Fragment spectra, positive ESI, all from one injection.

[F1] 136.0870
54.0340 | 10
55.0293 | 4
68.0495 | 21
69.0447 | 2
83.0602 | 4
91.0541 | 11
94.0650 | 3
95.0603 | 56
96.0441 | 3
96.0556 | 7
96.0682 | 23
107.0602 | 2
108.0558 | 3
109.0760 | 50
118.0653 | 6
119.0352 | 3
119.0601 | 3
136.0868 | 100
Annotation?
The ion is C7H10N3+. Confidence 1.00. RT = 565 s.
Peaks:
- 136.0868: C7H10N3+ precursor
- 119.0601: C7H7N2+
- 109.0760: C6H9N2+
- 108.0558: C5H6N3+
- 96.0556: C4H6N3+
- 95.0603: C5H7N2+
- 94.0650: C6H8N+
- 83.0602: C4H7N2+
- 68.0495: C4H6N+
- 55.0293: C2H3N2+
- 54.0340: C3H4N+

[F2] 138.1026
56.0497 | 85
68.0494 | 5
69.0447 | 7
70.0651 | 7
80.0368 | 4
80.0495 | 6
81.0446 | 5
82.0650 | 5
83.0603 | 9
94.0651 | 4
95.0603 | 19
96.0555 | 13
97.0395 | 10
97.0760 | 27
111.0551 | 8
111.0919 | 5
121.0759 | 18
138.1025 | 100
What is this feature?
The ion is C7H12N3+. Confidence 1.00. RT = 563 s.
Peaks:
- 138.1025: C7H12N3+ precursor
- 121.0759: C7H9N2+
- 111.0919: C6H11N2+
- 97.0760: C5H9N2+
- 96.0555: C4H6N3+
- 95.0603: C5H7N2+
- 94.0651: C6H8N+
- 83.0603: C4H7N2+
- 82.0650: C5H8N+
- 81.0446: C4H5N2+
- 80.0495: C5H6N+
- 70.0651: C4H8N+
- 69.0447: C3H5N2+
- 68.0494: C4H6N+
- 56.0497: C3H6N+

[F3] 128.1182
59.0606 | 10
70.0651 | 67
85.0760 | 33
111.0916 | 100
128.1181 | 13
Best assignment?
The ion is C6H14N3+. Confidence 1.00. RT = 563 s.
Ranked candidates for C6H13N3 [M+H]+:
- 2-(2-methyl-4,5-dihydroimidazol-1-yl)ethanamine, CC1=NCCN1CCN: 0.10
- none of these: 0.90
Peaks:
- 128.1181: C6H14N3+ precursor
- 111.0916: C6H11N2+
- 85.0760: C4H9N2+
- 70.0651: C4H8N+
- 59.0606: C2H7N2+

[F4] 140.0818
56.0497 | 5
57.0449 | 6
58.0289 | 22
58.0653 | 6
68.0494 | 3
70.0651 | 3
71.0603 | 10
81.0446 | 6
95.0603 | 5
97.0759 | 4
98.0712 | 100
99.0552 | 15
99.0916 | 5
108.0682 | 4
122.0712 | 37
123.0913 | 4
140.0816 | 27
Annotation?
Likely formula C6H9N3O ([M+H]+, ion C6H10N3O+). Confidence 0.85. RT = 562 s.
Peaks:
- 140.0816: C6H10N3O+ precursor
- 122.0712: C6H8N3+
- 99.0552: C4H7N2O+
- 98.0712: C4H8N3+
- 97.0759: C5H9N2+
- 95.0603: C5H7N2+
- 81.0446: C4H5N2+
- 71.0603: C3H7N2+
- 58.0653: C3H8N+
- 58.0289: C2H4NO+
- 57.0449: C2H5N2+
- 56.0497: C3H6N+

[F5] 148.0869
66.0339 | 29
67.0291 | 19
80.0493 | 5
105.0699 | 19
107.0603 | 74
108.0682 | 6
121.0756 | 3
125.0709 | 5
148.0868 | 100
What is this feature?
The ion is C8H10N3+. Confidence 1.00. RT = 564 s.
Peaks:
- 148.0868: C8H10N3+ precursor
- 107.0603: C6H7N2+
- 80.0493: C5H6N+
- 67.0291: C3H3N2+
- 66.0339: C4H4N+

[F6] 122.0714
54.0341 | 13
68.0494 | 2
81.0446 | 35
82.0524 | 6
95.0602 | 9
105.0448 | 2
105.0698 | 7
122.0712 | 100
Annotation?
The ion is C6H8N3+. Confidence 1.00. RT = 564 s.
Peaks:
- 122.0712: C6H8N3+ precursor
- 105.0448: C6H5N2+
- 95.0602: C5H7N2+
- 81.0446: C4H5N2+
- 68.0494: C4H6N+
- 54.0341: C3H4N+

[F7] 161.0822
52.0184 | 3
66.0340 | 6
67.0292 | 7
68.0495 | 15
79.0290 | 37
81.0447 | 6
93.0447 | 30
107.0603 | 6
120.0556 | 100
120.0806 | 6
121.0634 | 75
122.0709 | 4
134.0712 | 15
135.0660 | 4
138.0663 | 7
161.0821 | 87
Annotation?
The ion is C8H9N4+. Confidence 1.00. RT = 562 s.
Peaks:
- 161.0821: C8H9N4+ precursor
- 135.0660: C6H7N4+
- 134.0712: C7H8N3+
- 121.0634: C6H7N3+•
- 120.0556: C6H6N3+
- 107.0603: C6H7N2+
- 93.0447: C5H5N2+
- 81.0447: C4H5N2+
- 79.0290: C4H3N2+
- 68.0495: C4H6N+
- 67.0292: C3H3N2+
- 66.0340: C4H4N+

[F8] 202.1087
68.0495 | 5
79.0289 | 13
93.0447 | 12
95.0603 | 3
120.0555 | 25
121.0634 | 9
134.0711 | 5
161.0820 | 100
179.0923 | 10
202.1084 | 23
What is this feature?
The ion is C10H12N5+. Confidence 1.00. RT = 562 s.
Peaks:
- 202.1084: C10H12N5+ precursor
- 161.0820: C8H9N4+
- 134.0711: C7H8N3+
- 120.0555: C6H6N3+
- 93.0447: C5H5N2+
- 79.0289: C4H3N2+
- 68.0495: C4H6N+

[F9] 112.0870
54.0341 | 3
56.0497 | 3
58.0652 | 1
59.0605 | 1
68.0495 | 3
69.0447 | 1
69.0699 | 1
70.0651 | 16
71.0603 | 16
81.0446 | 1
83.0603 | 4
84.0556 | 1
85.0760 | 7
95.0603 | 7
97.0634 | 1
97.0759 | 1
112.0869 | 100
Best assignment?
The ion is C5H10N3+. Confidence 1.00. RT = 563 s.
Peaks:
- 112.0869: C5H10N3+ precursor
- 95.0603: C5H7N2+
- 85.0760: C4H9N2+
- 83.0603: C4H7N2+
- 81.0446: C4H5N2+
- 71.0603: C3H7N2+
- 70.0651: C4H8N+
- 69.0447: C3H5N2+
- 68.0495: C4H6N+
- 59.0605: C2H7N2+
- 58.0652: C3H8N+
- 56.0497: C3H6N+
- 54.0341: C3H4N+

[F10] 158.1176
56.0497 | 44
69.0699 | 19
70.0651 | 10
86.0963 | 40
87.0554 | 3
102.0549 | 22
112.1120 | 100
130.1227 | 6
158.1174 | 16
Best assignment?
Likely formula C8H15NO2 ([M+H]+, ion C8H16NO2+). Likely class: Carboxylic acids and derivatives. Confidence 0.87. RT = 563 s.
Ranked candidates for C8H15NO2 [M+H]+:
- 2-(ethenylamino)-4-methylpentanoic acid, C=CNC(CC(C)C)C(=O)O: 0.13
- 2-methyl-4-(2-methylpropyl)-1,3-oxazolidin-5-one, CC(C)CC1NC(C)OC1=O: 0.04
- none of these: 0.83
Peaks:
- 158.1174: C8H16NO2+ precursor
- 130.1227: C7H16NO+
- 112.1120: C7H14N+
- 102.0549: C4H8NO2+
- 86.0963: C5H12N+
- 70.0651: C4H8N+
- 69.0699: C5H9+
- 56.0497: C3H6N+

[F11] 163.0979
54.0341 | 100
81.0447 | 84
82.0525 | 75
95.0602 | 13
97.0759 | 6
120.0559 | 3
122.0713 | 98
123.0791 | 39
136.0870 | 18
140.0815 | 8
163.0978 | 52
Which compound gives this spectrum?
The ion is C8H11N4+. Confidence 1.00. RT = 563 s.
Peaks:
- 163.0978: C8H11N4+ precursor
- 136.0870: C7H10N3+
- 123.0791: C6H9N3+•
- 122.0713: C6H8N3+
- 97.0759: C5H9N2+
- 95.0602: C5H7N2+
- 81.0447: C4H5N2+
- 54.0341: C3H4N+

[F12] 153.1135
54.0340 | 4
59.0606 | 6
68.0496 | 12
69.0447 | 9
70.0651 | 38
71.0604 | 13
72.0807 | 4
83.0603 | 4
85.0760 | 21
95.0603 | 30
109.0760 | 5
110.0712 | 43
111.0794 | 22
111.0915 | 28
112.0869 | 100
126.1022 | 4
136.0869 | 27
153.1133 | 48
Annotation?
The ion is C7H13N4+. Confidence 1.00. RT = 564 s.
Peaks:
- 153.1133: C7H13N4+ precursor
- 136.0869: C7H10N3+
- 112.0869: C5H10N3+
- 111.0915: C6H11N2+
- 110.0712: C5H8N3+
- 109.0760: C6H9N2+
- 95.0603: C5H7N2+
- 85.0760: C4H9N2+
- 83.0603: C4H7N2+
- 72.0807: C4H10N+
- 71.0604: C3H7N2+
- 70.0651: C4H8N+
- 69.0447: C3H5N2+
- 68.0496: C4H6N+
- 59.0606: C2H7N2+
- 54.0340: C3H4N+

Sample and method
Organism or sample type: Mus musculus
Mass spectrometer: Q Exactive
Dataset: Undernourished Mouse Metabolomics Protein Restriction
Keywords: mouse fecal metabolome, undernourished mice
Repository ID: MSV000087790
